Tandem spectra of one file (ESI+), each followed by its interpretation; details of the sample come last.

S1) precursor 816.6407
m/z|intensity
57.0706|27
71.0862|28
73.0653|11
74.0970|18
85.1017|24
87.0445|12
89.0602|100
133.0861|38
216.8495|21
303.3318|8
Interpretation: Likely formula C42H86O13 ([M+NH4]+, ion C42H90NO13+). Class: Organooxygen compounds. (p = 0.96). Observed at 11.8 min.
Candidates for C42H86O13 [M+NH4]+, with the chance of each: 49% CCCCCCCCCCCCCCCCCCOCCOCCOCCOCCOCCOCCOCCOCCOCCOCCOCCOCCO; 51% not listed
Peak formulas, by exact mass: 57.0706 C4H9+; 71.0862 C5H11+; 73.0653 C4H9O+; 85.1017 C6H13+; 87.0445 C4H7O2+; 89.0602 C4H9O2+; 133.0861 C6H13O3+

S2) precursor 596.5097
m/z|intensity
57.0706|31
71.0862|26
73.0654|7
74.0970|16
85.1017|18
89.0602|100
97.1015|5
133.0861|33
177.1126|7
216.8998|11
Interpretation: Likely formula C32H66O8 ([M+NH4]+, ion C32H70NO8+). Class: Organooxygen compounds. (p = 0.95). Observed at 11.9 min.
Candidates for C32H66O8 [M+NH4]+, with the chance of each: 51% CCCCCCCCCCCCCCCCCCOCCOCCOCCOCCOCCOCCOCCO; 49% not listed
Peak formulas, by exact mass: 57.0706 C4H9+; 71.0862 C5H11+; 73.0654 C4H9O+; 85.1017 C6H13+; 97.1015 C7H13+

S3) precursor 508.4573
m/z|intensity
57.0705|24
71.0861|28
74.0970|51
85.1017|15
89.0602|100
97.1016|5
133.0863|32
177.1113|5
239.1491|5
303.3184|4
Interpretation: The ion is C28H62NO6+. Class: Organooxygen compounds. (p = 0.97). Observed at 11.9 min.
Peak formulas, by exact mass: 57.0705 C4H9+; 71.0861 C5H11+; 85.1017 C6H13+; 97.1016 C7H13+; 239.1491 C10H23O6+

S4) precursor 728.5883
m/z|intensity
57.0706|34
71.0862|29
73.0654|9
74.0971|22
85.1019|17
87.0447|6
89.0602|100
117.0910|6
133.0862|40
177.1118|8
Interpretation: The ion is C38H82NO11+. Class: Organooxygen compounds. (p = 0.94). Observed at 11.9 min.
Peak formulas, by exact mass: 57.0706 C4H9+; 71.0862 C5H11+; 73.0654 C4H9O+; 85.1019 C6H13+; 87.0447 C4H7O2+; 117.0910 C6H13O2+

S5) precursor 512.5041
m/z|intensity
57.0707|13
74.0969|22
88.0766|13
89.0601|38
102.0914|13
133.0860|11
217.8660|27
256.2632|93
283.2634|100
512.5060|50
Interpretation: The ion is C32H66NO3+. (p = 0.92). Observed at 12.1 min.
Candidates for C32H65NO3 [M+H]+, with the chance of each: 11% N-(14,16-dihydroxyhexadecyl)hexadecanamide, CCCCCCCCCCCCCCCC(=O)NCCCCCCCCCCCCCC(O)CCO; 89% not listed
Peak formulas, by exact mass: 57.0707 C4H9+; 74.0969 C4H12N+; 88.0766 C4H10NO+; 102.0914 C5H12NO+; 256.2632 C16H34NO+; 283.2634 C18H35O2+; 512.5060 C32H66NO3+ (precursor)

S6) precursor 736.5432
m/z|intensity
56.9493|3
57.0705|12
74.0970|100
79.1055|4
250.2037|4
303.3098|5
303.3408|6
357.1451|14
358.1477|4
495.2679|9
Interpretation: Unassigned. Observed at 12.1 min.

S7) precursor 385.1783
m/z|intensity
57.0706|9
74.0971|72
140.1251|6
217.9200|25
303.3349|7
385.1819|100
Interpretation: No confident match or formula. Observed at 12.1 min.

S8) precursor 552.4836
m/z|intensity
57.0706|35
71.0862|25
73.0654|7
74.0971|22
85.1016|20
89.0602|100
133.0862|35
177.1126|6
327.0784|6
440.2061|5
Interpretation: The ion is C30H66NO7+. Class: Organooxygen compounds. (p = 0.99). Observed at 11.9 min.
Peak formulas, by exact mass: 57.0706 C4H9+; 71.0862 C5H11+; 73.0654 C4H9O+; 85.1016 C6H13+

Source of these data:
Source given for the study: environmental samples
MS platform: Q Exactive HF
Study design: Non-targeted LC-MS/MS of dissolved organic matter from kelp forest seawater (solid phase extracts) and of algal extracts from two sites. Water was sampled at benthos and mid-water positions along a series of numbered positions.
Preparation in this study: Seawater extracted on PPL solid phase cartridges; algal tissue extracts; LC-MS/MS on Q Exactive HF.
Setting: kelp forest site 1
Water position: Benthos
Material: seawater dissolved organic matter
Extract: PPL solid phase extraction
Title: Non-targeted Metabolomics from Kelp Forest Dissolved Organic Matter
